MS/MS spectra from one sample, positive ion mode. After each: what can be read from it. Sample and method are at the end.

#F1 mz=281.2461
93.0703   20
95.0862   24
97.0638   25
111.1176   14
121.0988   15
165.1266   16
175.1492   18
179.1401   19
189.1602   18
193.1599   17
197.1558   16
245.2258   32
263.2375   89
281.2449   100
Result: Composition C18H33O2+; not identified further. It comes off at 376 s.
Peak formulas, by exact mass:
m/z 281.2449 C18H33O2+ precursor
m/z 263.2375 C18H31O+ (H2O lost)
m/z 245.2258 C18H29+ (2 H2O lost)
m/z 165.1266 C11H17O+
m/z 111.1176 C8H15+
m/z 97.0638 C6H9O+
m/z 95.0862 C7H11+
m/z 93.0703 C7H9+

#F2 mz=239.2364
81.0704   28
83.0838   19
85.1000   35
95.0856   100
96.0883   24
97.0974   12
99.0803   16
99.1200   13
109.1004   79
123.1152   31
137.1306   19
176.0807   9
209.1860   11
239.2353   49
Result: Composition C16H31O+; not identified further. Class: Fatty Acyls. It comes off at 458 s.
Peak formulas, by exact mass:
m/z 239.2353 C16H31O+ precursor
m/z 137.1306 C10H17+
m/z 123.1152 C9H15+
m/z 109.1004 C8H13+
m/z 99.0803 C6H11O+
m/z 95.0856 C7H11+
m/z 85.1000 C6H13+
m/z 83.0838 C6H11+
m/z 81.0704 C6H9+

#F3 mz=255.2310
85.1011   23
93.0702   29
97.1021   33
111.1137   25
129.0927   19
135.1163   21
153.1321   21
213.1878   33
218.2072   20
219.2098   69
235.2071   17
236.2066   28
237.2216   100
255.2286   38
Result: Composition C16H31O2+; not identified further. It comes off at 373 s.
Structure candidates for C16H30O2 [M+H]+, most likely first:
5-hexadecanolide, CCCCCCCCCCCC1CCCC(=O)O1, p=0.20
5-Dodecyldihydro-2(3H)-furanone, CCCCCCCCCCCCC1CCC(=O)O1, p=0.04
not listed, p=0.76
Peak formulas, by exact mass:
m/z 255.2286 C16H31O2+ precursor
m/z 237.2216 C16H29O+ (H2O lost)
m/z 219.2098 C16H27+ (2 H2O lost)
m/z 135.1163 C10H15+
m/z 97.1021 C7H13+
m/z 93.0702 C7H9+
m/z 85.1011 C6H13+

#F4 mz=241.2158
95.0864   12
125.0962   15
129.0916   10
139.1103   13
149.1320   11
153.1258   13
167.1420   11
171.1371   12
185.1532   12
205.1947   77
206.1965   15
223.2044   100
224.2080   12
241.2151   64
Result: Ion C15H29O2+, likely [M+H]+ of C15H28O2; structure open. It comes off at 410 s.
Peak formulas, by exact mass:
m/z 241.2151 C15H29O2+ precursor
m/z 223.2044 C15H27O+ (H2O lost)
m/z 205.1947 C15H25+ (2 H2O lost)
m/z 185.1532 C11H21O2+ (C4H8 lost)
m/z 171.1371 C10H19O2+ (C5H10 lost)
m/z 167.1420 C11H19O+ (C4H10O lost)
m/z 153.1258 C10H17O+ (C5H12O lost)
m/z 139.1103 C9H15O+
m/z 129.0916 C7H13O2+
m/z 125.0962 C8H13O+
m/z 95.0864 C7H11+

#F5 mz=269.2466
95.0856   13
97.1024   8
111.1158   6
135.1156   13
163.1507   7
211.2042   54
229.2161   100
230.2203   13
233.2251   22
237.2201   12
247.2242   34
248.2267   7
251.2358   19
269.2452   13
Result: Composition C17H33O2+; not identified further. Class: Fatty Acyls. It comes off at 419 s.
Peak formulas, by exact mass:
m/z 269.2452 C17H33O2+ precursor
m/z 251.2358 C17H31O+ (H2O lost)
m/z 237.2201 C16H29O+ (CH4O lost)
m/z 233.2251 C17H29+ (2 H2O lost)
m/z 229.2161 C14H29O2+ (C3H4 lost)
m/z 211.2042 C14H27O+ (C3H6O lost)
m/z 135.1156 C10H15+
m/z 111.1158 C8H15+
m/z 95.0856 C7H11+

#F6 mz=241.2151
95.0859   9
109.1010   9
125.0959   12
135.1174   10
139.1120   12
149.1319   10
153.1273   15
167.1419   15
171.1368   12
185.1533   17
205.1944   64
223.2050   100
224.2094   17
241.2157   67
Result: Ion C15H29O2+, likely [M+H]+ of C15H28O2; structure open. It comes off at 411 s.
Peak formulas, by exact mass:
m/z 241.2157 C15H29O2+ precursor
m/z 223.2050 C15H27O+ (H2O lost)
m/z 205.1944 C15H25+ (2 H2O lost)
m/z 185.1533 C11H21O2+ (C4H8 lost)
m/z 171.1368 C10H19O2+ (C5H10 lost)
m/z 167.1419 C11H19O+ (C4H10O lost)
m/z 153.1273 C10H17O+ (C5H12O lost)
m/z 139.1120 C9H15O+
m/z 125.0959 C8H13O+
m/z 109.1010 C8H13+
m/z 95.0859 C7H11+

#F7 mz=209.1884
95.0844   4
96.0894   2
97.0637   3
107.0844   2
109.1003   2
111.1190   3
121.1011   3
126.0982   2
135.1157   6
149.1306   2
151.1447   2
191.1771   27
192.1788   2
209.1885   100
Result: Composition C14H25O+; not identified further. Class: Fatty Acyls. It comes off at 395 s.
Peak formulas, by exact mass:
m/z 209.1885 C14H25O+ precursor
m/z 191.1771 C14H23+ (H2O lost)
m/z 149.1306 C11H17+ (C3H8O lost)
m/z 135.1157 C10H15+ (C4H10O lost)
m/z 121.1011 C9H13+ (C5H12O lost)
m/z 109.1003 C8H13+
m/z 107.0844 C8H11+
m/z 97.0637 C6H9O+
m/z 95.0844 C7H11+

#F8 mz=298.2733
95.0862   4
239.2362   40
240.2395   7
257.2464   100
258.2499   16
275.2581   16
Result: Composition C18H36NO2+; not identified further. It comes off at 459 s.
Peak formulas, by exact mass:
m/z 257.2464 C16H33O2+ (C2H3N lost)
m/z 239.2362 C16H31O+ (C2H5NO lost)
m/z 95.0862 C7H11+

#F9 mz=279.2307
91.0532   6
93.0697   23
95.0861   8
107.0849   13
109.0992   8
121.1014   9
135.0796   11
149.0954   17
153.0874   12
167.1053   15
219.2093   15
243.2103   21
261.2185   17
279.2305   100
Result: Composition C18H31O2+; not identified further. Class: Fatty Acyls. It comes off at 437 s.
Peak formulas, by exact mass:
m/z 279.2305 C18H31O2+ precursor
m/z 261.2185 C18H29O+ (H2O lost)
m/z 243.2103 C18H27+ (2 H2O lost)
m/z 219.2093 C16H27+ (C2H4O2 lost)
m/z 167.1053 C10H15O2+
m/z 149.0954 C10H13O+
m/z 135.0796 C9H11O+
m/z 121.1014 C9H13+
m/z 107.0849 C8H11+
m/z 95.0861 C7H11+
m/z 93.0697 C7H9+
m/z 91.0532 C7H7+

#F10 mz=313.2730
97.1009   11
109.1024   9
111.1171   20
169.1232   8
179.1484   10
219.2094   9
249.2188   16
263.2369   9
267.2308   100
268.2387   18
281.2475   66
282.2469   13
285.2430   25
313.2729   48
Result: Composition C19H37O3+; not identified further. It comes off at 451 s.
Peak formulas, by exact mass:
m/z 313.2729 C19H37O3+ precursor
m/z 285.2430 C17H33O3+ (C2H4 lost)
m/z 281.2475 C18H33O2+ (CH4O lost)
m/z 267.2308 C17H31O2+ (C2H6O lost)
m/z 263.2369 C18H31O+ (CH6O2 lost)
m/z 249.2188 C17H29O+ (C2H8O2 lost)
m/z 219.2094 C16H27+ (C3H10O3 lost)
m/z 111.1171 C8H15+
m/z 97.1009 C7H13+

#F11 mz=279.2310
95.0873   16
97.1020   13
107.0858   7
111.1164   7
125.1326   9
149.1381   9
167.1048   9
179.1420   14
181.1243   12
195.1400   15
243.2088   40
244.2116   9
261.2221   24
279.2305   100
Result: Composition C18H31O2+; not identified further. It comes off at 427 s.
Peak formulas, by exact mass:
m/z 279.2305 C18H31O2+ precursor
m/z 261.2221 C18H29O+ (H2O lost)
m/z 243.2088 C18H27+ (2 H2O lost)
m/z 179.1420 C12H19O+
m/z 167.1048 C10H15O2+
m/z 125.1326 C9H17+
m/z 111.1164 C8H15+
m/z 107.0858 C8H11+
m/z 97.1020 C7H13+

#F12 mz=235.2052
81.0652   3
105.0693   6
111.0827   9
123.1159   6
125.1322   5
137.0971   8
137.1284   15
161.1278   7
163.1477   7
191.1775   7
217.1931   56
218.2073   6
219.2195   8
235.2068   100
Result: Composition C16H27O+; not identified further. It comes off at 406 s.
Structure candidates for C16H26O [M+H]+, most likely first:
CC(C)=CCCC1(C)CCC2=C(O1)C(C)C2C, p=0.15
CC1=CC(C2C3CCC(C3)C2(C)C)OC(C)C1, p=0.06
CC(=C=CCO)CCC1=C(C)CCCC1(C)C, p=0.06
6-(2,6,6-trimethylcyclohex-2-en-1-yl)hept-1-en-3-one, C=CC(=O)CCC(C)C1C(C)=CCCC1(C)C, p=0.05
not listed, p=0.68
Peak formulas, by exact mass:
m/z 235.2068 C16H27O+ precursor
m/z 217.1931 C16H25+ (H2O lost)
m/z 191.1775 C14H23+ (C2H4O lost)
m/z 163.1477 C12H19+ (C4H8O lost)
m/z 125.1322 C9H17+
m/z 123.1159 C9H15+
m/z 105.0693 C8H9+

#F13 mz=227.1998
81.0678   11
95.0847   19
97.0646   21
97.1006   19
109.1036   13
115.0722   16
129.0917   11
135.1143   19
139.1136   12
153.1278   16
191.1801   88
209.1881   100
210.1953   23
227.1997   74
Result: Ion C14H27O2+, likely [M+H]+ of C14H26O2; structure open. It comes off at 391 s.
Peak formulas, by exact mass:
m/z 227.1997 C14H27O2+ precursor
m/z 209.1881 C14H25O+ (H2O lost)
m/z 191.1801 C14H23+ (2 H2O lost)
m/z 153.1278 C10H17O+ (C4H10O lost)
m/z 129.0917 C7H13O2+ (C7H14 lost)
m/z 97.1006 C7H13+
m/z 97.0646 C6H9O+
m/z 95.0847 C7H11+

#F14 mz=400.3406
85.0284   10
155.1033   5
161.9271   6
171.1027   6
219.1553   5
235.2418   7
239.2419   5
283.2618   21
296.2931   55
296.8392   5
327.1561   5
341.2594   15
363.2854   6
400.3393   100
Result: Composition C23H46NO4+; not identified further. Class: Fatty Acyls. It comes off at 383 s.
Peak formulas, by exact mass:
m/z 400.3393 C23H46NO4+ precursor
m/z 296.2931 C19H38NO+
m/z 283.2618 C18H35O2+
m/z 235.2418 C17H31+
m/z 85.0284 C4H5O2+

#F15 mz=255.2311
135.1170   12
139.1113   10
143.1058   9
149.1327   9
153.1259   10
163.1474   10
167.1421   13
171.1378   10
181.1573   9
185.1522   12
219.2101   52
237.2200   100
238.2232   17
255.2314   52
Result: Composition C16H31O2+; not identified further. It comes off at 433 s.
Peak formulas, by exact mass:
m/z 255.2314 C16H31O2+ precursor
m/z 237.2200 C16H29O+ (H2O lost)
m/z 219.2101 C16H27+ (2 H2O lost)
m/z 185.1522 C11H21O2+ (C5H10 lost)
m/z 181.1573 C12H21O+ (C4H10O lost)
m/z 171.1378 C10H19O2+ (C6H12 lost)
m/z 167.1421 C11H19O+ (C5H12O lost)
m/z 153.1259 C10H17O+
m/z 143.1058 C8H15O2+
m/z 139.1113 C9H15O+
m/z 135.1170 C10H15+

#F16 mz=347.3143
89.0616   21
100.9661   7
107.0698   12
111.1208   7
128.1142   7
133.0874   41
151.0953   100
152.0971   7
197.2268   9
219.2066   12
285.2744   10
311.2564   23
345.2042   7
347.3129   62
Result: Ion C20H43O4+, likely [M+H]+ of C20H42O4; structure open. Class: Organooxygen compounds. It comes off at 404 s.
Structure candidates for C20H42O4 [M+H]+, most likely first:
2-[2-(2-tetradecoxyethoxy)ethoxy]ethanol, CCCCCCCCCCCCCCOCCOCCOCCO, p=0.38
1-[2-[2-(2-hexoxyethoxy)ethoxy]ethoxy]octane, CCCCCCCCOCCOCCOCCOCCCCCC, p=0.05
2-[2-(2-tetradecan-5-yloxyethoxy)ethoxy]ethanol, CCCCCCCCCC(CCCC)OCCOCCOCCO, p=0.04
2-[2-(2-tetradecan-7-yloxyethoxy)ethoxy]ethanol, CCCCCCCC(CCCCCC)OCCOCCOCCO, p=0.04
1-[2-[2-(2-heptoxyethoxy)ethoxy]ethoxy]heptane, CCCCCCCOCCOCCOCCOCCCCCCC, p=0.04
not listed, p=0.45
Peak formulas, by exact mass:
m/z 347.3129 C20H43O4+ precursor
m/z 197.2268 C14H29+
m/z 151.0953 C6H15O4+
m/z 107.0698 C4H11O3+

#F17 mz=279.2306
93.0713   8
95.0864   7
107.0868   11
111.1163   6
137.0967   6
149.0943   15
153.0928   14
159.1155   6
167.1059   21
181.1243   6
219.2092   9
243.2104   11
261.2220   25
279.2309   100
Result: Composition C18H31O2+; not identified further. Class: Fatty Acyls. It comes off at 374 s.
Peak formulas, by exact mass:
m/z 279.2309 C18H31O2+ precursor
m/z 261.2220 C18H29O+ (H2O lost)
m/z 243.2104 C18H27+ (2 H2O lost)
m/z 219.2092 C16H27+ (C2H4O2 lost)
m/z 167.1059 C10H15O2+
m/z 149.0943 C10H13O+
m/z 137.0967 C9H13O+
m/z 111.1163 C8H15+
m/z 95.0864 C7H11+

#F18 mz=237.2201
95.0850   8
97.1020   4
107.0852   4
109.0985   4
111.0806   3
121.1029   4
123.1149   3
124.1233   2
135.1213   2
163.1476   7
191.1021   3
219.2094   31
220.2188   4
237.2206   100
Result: Composition C16H29O+; not identified further. It comes off at 430 s.
Peak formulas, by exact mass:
m/z 237.2206 C16H29O+ precursor
m/z 219.2094 C16H27+ (H2O lost)
m/z 163.1476 C12H19+ (C4H10O lost)
m/z 111.0806 C7H11O+
m/z 107.0852 C8H11+
m/z 97.1020 C7H13+
m/z 95.0850 C7H11+

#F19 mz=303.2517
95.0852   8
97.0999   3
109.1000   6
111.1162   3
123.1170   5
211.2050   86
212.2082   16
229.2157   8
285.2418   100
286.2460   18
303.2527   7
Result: MG 14:0, C17H34O4, [M+H]+ (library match). It comes off at 393 s.
Peak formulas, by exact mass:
m/z 303.2527 C17H35O4+ precursor
m/z 285.2418 C17H33O3+ (H2O lost)
m/z 229.2157 C14H29O2+ (C3H6O2 lost)
m/z 211.2050 C14H27O+ (C3H8O3 lost)
m/z 123.1170 C9H15+
m/z 111.1162 C8H15+
m/z 109.1000 C8H13+
m/z 97.0999 C7H13+
m/z 95.0852 C7H11+

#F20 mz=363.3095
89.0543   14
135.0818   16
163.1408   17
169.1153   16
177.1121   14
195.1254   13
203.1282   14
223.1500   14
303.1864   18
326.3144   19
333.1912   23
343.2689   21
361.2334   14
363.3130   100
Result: No annotation. It comes off at 355 s.

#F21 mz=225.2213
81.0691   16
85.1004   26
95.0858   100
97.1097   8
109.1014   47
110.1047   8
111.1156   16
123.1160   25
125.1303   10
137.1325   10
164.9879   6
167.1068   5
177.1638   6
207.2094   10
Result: Composition C15H29O+; not identified further. It comes off at 440 s.
Peak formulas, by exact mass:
m/z 207.2094 C15H27+ (H2O lost)
m/z 177.1638 C13H21+ (C2H8O lost)
m/z 137.1325 C10H17+ (C5H12O lost)
m/z 123.1160 C9H15+
m/z 111.1156 C8H15+
m/z 109.1014 C8H13+
m/z 95.0858 C7H11+
m/z 85.1004 C6H13+
m/z 81.0691 C6H9+

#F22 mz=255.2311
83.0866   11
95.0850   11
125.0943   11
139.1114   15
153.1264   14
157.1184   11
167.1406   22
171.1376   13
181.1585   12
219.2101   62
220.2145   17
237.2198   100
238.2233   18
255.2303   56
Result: Composition C16H31O2+; not identified further. It comes off at 360 s.
Peak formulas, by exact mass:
m/z 255.2303 C16H31O2+ precursor
m/z 237.2198 C16H29O+ (H2O lost)
m/z 219.2101 C16H27+ (2 H2O lost)
m/z 181.1585 C12H21O+ (C4H10O lost)
m/z 171.1376 C10H19O2+ (C6H12 lost)
m/z 153.1264 C10H17O+
m/z 139.1114 C9H15O+
m/z 125.0943 C8H13O+
m/z 95.0850 C7H11+

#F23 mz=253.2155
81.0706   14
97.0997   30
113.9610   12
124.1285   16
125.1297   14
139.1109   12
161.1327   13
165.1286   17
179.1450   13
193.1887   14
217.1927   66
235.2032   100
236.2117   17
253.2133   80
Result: Composition C16H29O2+; not identified further. It comes off at 409 s.
Structure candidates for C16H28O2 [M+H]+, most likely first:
5-[3-(2,4-diethylcyclopentyl)propyl]oxolan-2-one, CCC1CC(CC)C(CCCC2CCC(=O)O2)C1, p=0.13
not listed, p=0.87
Peak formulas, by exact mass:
m/z 253.2133 C16H29O2+ precursor
m/z 235.2032 C16H27O+ (H2O lost)
m/z 217.1927 C16H25+ (2 H2O lost)
m/z 139.1109 C9H15O+
m/z 97.0997 C7H13+
m/z 81.0706 C6H9+

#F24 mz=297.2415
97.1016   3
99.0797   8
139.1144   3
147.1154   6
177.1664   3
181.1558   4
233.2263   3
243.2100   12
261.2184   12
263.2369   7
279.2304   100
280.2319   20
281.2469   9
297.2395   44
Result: Composition C18H33O3+; not identified further. It comes off at 379 s.
Peak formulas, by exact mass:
m/z 297.2395 C18H33O3+ precursor
m/z 279.2304 C18H31O2+ (H2O lost)
m/z 261.2184 C18H29O+ (2 H2O lost)
m/z 243.2100 C18H27+ (3 H2O lost)
m/z 147.1154 C11H15+
m/z 99.0797 C6H11O+

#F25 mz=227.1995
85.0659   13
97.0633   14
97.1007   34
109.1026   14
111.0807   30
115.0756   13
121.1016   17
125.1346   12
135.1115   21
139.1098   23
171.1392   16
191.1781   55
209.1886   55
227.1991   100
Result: Ion C14H27O2+, likely [M+H]+ of C14H26O2; structure open. It comes off at 388 s.
Structure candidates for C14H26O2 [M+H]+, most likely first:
delta-Tetradecalactone, CCCCCCCCCC1CCCC(=O)O1, p=0.32
gamma-Tetradecalactone, CCCCCCCCCCC1CCC(=O)O1, p=0.11
5-(5-methylnonyl)oxolan-2-one, CCCCC(C)CCCCC1CCC(=O)O1, p=0.03
not listed, p=0.54
Peak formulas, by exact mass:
m/z 227.1991 C14H27O2+ precursor
m/z 209.1886 C14H25O+ (H2O lost)
m/z 191.1781 C14H23+ (2 H2O lost)
m/z 139.1098 C9H15O+ (C5H12O lost)
m/z 121.1016 C9H13+
m/z 115.0756 C6H11O2+
m/z 111.0807 C7H11O+
m/z 97.1007 C7H13+
m/z 97.0633 C6H9O+

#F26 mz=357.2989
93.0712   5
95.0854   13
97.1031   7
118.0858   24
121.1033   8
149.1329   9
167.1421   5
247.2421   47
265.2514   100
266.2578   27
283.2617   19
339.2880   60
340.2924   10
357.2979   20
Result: Ion C21H41O4+, likely [M+H]+ of C21H40O4; structure open. Class: Glycerolipids. It comes off at 446 s.
Peak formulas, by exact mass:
m/z 357.2979 C21H41O4+ precursor
m/z 339.2880 C21H39O3+ (H2O lost)
m/z 283.2617 C18H35O2+ (C3H6O2 lost)
m/z 265.2514 C18H33O+ (C3H8O3 lost)
m/z 247.2421 C18H31+
m/z 167.1421 C11H19O+
m/z 149.1329 C11H17+
m/z 95.0854 C7H11+

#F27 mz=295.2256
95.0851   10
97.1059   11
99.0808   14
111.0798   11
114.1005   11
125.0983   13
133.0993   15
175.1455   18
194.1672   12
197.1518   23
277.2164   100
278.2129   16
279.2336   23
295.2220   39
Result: Composition C18H31O3+; not identified further. It comes off at 383 s.
Peak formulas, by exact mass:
m/z 295.2220 C18H31O3+ precursor
m/z 277.2164 C18H29O2+ (H2O lost)
m/z 197.1518 C12H21O2+ (C6H10O lost)
m/z 133.0993 C10H13+
m/z 111.0798 C7H11O+
m/z 99.0808 C6H11O+
m/z 95.0851 C7H11+

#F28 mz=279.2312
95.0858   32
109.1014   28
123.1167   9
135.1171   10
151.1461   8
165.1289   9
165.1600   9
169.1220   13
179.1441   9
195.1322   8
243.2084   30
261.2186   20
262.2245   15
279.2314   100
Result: Composition C18H31O2+; not identified further. It comes off at 424 s.
Peak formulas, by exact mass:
m/z 279.2314 C18H31O2+ precursor
m/z 261.2186 C18H29O+ (H2O lost)
m/z 243.2084 C18H27+ (2 H2O lost)
m/z 169.1220 C10H17O2+
m/z 135.1171 C10H15+
m/z 123.1167 C9H15+
m/z 109.1014 C8H13+
m/z 95.0858 C7H11+

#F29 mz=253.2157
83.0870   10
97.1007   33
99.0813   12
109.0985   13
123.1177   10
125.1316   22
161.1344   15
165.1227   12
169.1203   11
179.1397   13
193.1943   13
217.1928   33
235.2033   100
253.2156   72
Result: Composition C16H29O2+; not identified further. Possibly formed in the source. It comes off at 411 s.
Peak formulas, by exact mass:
m/z 253.2156 C16H29O2+ precursor
m/z 235.2033 C16H27O+ (H2O lost)
m/z 217.1928 C16H25+ (2 H2O lost)
m/z 193.1943 C14H25+ (C2H4O2 lost)
m/z 169.1203 C10H17O2+ (C6H12 lost)
m/z 125.1316 C9H17+
m/z 99.0813 C6H11O+
m/z 97.1007 C7H13+

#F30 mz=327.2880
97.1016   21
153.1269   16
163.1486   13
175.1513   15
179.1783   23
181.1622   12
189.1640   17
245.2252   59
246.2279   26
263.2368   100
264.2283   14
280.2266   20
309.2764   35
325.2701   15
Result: Composition C20H39O3+; not identified further. It comes off at 456 s.
Peak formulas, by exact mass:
m/z 309.2764 C20H37O2+ (H2O lost)
m/z 263.2368 C18H31O+ (C2H8O2 lost)
m/z 245.2252 C18H29+ (C2H10O3 lost)
m/z 179.1783 C13H23+
m/z 163.1486 C12H19+
m/z 153.1269 C10H17O+
m/z 97.1016 C7H13+

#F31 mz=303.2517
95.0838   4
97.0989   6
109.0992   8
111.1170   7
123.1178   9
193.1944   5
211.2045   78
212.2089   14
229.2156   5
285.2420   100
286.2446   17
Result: Lipid MG 14:0 (C17H34O4, [M+H]+), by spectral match. Belongs to monoacylglycerol. It comes off at 387 s.
Peak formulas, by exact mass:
m/z 285.2420 C17H33O3+ (H2O lost)
m/z 229.2156 C14H29O2+ (C3H6O2 lost)
m/z 211.2045 C14H27O+ (C3H8O3 lost)
m/z 193.1944 C14H25+
m/z 111.1170 C8H15+
m/z 95.0838 C7H11+

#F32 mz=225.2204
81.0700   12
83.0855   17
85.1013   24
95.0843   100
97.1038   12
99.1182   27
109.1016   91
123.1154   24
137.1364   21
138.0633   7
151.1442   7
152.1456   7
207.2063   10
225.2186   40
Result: Composition C15H29O+; not identified further. It comes off at 441 s.
Structure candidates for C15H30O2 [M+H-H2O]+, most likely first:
Pentadecanoic acid, CCCCCCCCCCCCCCC(=O)O, p=0.20
2-hydroxypentadecan-4-one, CCCCCCCCCCCC(=O)CC(C)O, p=0.08
1-hydroxypentadecan-4-one, CCCCCCCCCCCC(=O)CCCO, p=0.05
not listed, p=0.67
Peak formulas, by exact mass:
m/z 225.2186 C15H29O+ precursor
m/z 123.1154 C9H15+
m/z 109.1016 C8H13+
m/z 95.0843 C7H11+
m/z 85.1013 C6H13+
m/z 83.0855 C6H11+
m/z 81.0700 C6H9+

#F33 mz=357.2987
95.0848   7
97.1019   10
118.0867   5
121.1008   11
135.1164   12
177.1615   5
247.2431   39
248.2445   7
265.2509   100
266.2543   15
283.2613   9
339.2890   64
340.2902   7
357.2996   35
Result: Ion C21H41O4+, likely [M+H]+ of C21H40O4; structure open. It comes off at 444 s.
Peak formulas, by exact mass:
m/z 357.2996 C21H41O4+ precursor
m/z 339.2890 C21H39O3+ (H2O lost)
m/z 283.2613 C18H35O2+ (C3H6O2 lost)
m/z 265.2509 C18H33O+ (C3H8O3 lost)
m/z 135.1164 C10H15+
m/z 121.1008 C9H13+
m/z 97.1019 C7H13+
m/z 95.0848 C7H11+

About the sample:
Species: Homo sapiens
MS platform: maXis
Preparation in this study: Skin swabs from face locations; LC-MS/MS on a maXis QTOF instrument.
Material: facial skin swab
Treatment: Colgate facial cleanser
Time: day 14, 88 hours after use
Dataset: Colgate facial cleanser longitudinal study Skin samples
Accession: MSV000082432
